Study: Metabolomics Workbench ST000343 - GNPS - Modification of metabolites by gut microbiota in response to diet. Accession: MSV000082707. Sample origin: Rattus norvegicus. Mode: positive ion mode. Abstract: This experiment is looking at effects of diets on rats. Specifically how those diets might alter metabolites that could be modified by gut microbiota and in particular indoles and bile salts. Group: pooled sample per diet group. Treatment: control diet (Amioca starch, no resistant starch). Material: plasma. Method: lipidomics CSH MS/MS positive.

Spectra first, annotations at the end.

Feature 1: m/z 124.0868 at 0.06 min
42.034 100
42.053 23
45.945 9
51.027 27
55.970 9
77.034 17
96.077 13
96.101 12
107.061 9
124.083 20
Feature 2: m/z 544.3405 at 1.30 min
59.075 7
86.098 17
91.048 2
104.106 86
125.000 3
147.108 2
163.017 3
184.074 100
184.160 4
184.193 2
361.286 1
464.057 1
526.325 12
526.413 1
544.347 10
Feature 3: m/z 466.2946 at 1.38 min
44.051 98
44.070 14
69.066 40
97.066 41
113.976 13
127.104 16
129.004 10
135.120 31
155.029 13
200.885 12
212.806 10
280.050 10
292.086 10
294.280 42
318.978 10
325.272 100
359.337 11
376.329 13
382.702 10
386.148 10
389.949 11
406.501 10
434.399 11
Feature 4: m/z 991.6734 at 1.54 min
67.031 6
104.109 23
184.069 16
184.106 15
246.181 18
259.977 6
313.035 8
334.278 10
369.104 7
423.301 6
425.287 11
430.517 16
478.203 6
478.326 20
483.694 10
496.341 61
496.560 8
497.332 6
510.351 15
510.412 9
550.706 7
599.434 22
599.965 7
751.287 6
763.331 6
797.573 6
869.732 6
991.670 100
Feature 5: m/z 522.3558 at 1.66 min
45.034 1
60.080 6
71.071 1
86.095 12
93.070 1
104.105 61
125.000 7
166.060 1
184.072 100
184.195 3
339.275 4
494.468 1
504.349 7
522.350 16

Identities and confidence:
1 (124.0868): C6H10N3+; most likely C6H9N3 as [M+H]+. No structure assigned.
Ranked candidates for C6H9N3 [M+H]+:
- benzene-1,3,5-triamine, Nc1cc(N)cc(N)c1 (0.18)
- not listed (0.82)
Peaks:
- 42.034 = C2H4N+ (C4H6N2 lost)
- 107.061 = C6H7N2+ (NH3 lost)
2 (544.3405): LPC 20:4, C28H50NO7P, [M+H]+; lysophosphatidylcholine by its class-specific fragments.
Peaks:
- 104.106 = C5H14NO+
3 (466.2946): lysophosphatidylethanolamine; LPE 17:1; C22H44NO7P; [M+H]+. The chain is known only by its carbons and double bonds.
Peaks:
- 325.272 = C20H37O3+
4 (991.6734): Composition C48H101N2O14P2+; not identified further. Another ion of the same compound would help confirm this.
Peaks:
- 369.104 = C12H22N2O9P+
- 425.287 = C24H41O6+
- 478.326 = C24H49NO6P+
- 496.341 = C31H46NO4+
- 599.434 = C30H63O11+
- 991.670 = C48H101N2O14P2+ precursor
5 (522.3558): Composition C26H53NO7P+; not identified further. Likely class: Glycerophospholipids.
Peaks:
- 60.080 = C3H10N+
- 125.000 = C2H6O4P+
- 184.072 = C5H15NO4P+
- 522.350 = C26H53NO7P+ precursor
